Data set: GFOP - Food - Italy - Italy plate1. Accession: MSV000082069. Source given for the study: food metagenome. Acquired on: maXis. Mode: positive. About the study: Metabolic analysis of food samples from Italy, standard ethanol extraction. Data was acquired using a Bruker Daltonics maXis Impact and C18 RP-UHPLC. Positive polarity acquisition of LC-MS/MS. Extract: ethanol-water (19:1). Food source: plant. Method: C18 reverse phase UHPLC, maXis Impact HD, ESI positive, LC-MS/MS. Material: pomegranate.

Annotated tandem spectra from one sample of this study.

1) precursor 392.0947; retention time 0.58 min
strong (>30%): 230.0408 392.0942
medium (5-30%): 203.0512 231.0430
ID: C16H19NNaO9+; most likely C16H19NO9 as [M+Na]+. No structure assigned. Confidence 0.98.
Ranked candidates for C16H19NO9 [M+Na]+: O=C(O)CC1(OC2OC(CO)C(O)C(O)C2O)C(=O)Nc2ccccc21, p=0.16; other, p=0.84
Assigned peaks: 230.0408 C10H9NNaO4+; 392.0942 C16H19NNaO9+ precursor

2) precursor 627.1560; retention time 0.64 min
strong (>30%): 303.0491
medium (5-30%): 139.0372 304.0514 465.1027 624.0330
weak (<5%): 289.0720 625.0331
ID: Composition C27H31O17+; not identified further. Confidence 0.99.
Ranked candidates: Delphinidin 3,5-diglucoside, OCC1OC(Oc2cc3c(OC4OC(CO)C(O)C(O)C4O)cc(O)cc3[o+]c2-c2cc(O)c(O)c(O)c2)C(O)C(O)C1O as [M]+, p=0.09; q-Gal-glu, O=c1c(OC2OC(CO)C(O)C(O)C2O)c(-c2ccc(O)c(O)c2)oc2cc(OC3OC(CO)C(O)C(O)C3O)cc(O)c12 as [M+H]+, p=0.08; other, p=0.83
Assigned peaks: 139.0372 C7H7O3+; 289.0720 C8H17O11+; 303.0491 C15H11O7+

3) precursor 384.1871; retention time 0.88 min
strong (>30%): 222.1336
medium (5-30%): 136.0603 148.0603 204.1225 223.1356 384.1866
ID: C16H26N5O6+; most likely C16H25N5O6 as [M+H]+. No structure assigned. Confidence 0.99.
Ranked candidates for C16H25N5O6 [M+H]+: Dihydrozeatin O-Glucoside, CC(CCNc1ncnc2[nH]cnc12)COC1OC(CO)C(O)C(O)C1O, p=0.22; Dihydrozeatin-9-glucoside, CC(CO)CCNc1ncnc2c1ncn2C1OC(CO)C(O)C(O)C1O, p=0.20; dihydrozeatin-7-N-glucose, CC(CO)CCNc1ncnc2ncn(C3OC(CO)C(O)C(O)C3O)c12, p=0.19; other, p=0.39
Assigned peaks: 204.1225 C10H14N5+; 222.1336 C10H16N5O+; 384.1866 C16H26N5O6+ precursor

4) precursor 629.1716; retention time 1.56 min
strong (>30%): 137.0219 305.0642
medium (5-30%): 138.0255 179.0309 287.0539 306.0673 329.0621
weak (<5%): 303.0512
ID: Composition C27H33O17+; not identified further. Likely class: Flavonoids. Confidence 1.00.
Assigned peaks: 137.0219 C7H5O3+; 179.0309 C9H7O4+; 287.0539 C15H11O6+; 303.0512 C8H15O12+; 305.0642 C15H13O7+; 329.0621 C17H13O7+

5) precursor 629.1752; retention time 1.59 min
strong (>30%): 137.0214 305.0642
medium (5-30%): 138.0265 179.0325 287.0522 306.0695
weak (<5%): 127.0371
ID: Composition C27H33O17+; not identified further. Confidence 1.00.
Assigned peaks: 127.0371 C6H7O3+; 137.0214 C7H5O3+; 179.0325 C9H7O4+; 287.0522 C15H11O6+; 305.0642 C15H13O7+

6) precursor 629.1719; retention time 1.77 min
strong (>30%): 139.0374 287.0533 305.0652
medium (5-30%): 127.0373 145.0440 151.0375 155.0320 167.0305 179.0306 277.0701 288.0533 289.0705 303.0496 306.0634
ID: Composition C27H33O17+; not identified further. Confidence 0.99.
Assigned peaks: 127.0373 C6H7O3+; 139.0374 C7H7O3+; 151.0375 C8H7O3+; 155.0320 C7H7O4+; 167.0305 C8H7O4+; 179.0306 C9H7O4+; 277.0701 C14H13O6+; 287.0533 C15H11O6+; 305.0652 C15H13O7+

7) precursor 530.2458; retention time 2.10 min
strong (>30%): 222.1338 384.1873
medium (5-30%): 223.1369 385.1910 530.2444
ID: C22H36N5O10+; most likely C22H35N5O10 as [M+H]+. No structure assigned. Likely class: Fatty Acyls. Confidence 0.99.
Ranked candidates for C22H35N5O10 [M+H]+: CC(CCNc1ncnc2[nH]cnc12)COC1OC(COC2OC(C)C(O)C(O)C2O)C(O)C(O)C1O (in silico), p=0.10; other, p=0.90

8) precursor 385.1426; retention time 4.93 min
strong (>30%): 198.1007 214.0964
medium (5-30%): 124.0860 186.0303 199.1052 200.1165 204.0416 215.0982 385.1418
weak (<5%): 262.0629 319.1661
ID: C18H21N6O2S+; most likely C18H20N6O2S as [M+H]+. No structure assigned. Likely class: Benzene and substituted derivatives. Confidence 0.97.
Ranked candidates for C18H20N6O2S [M+H]+: Cc1cc(C)nc(Nc2ccc(S(=O)(=O)Nc3nc(C)cc(C)n3)cc2)n1 (in silico), p=0.23; other, p=0.77
Assigned peaks: 124.0860 C6H10N3+; 200.1165 C12H14N3+; 262.0629 C12H12N3O2S+; 319.1661 C18H19N6+ (loss of H2O2S); 385.1418 C18H21N6O2S+ precursor
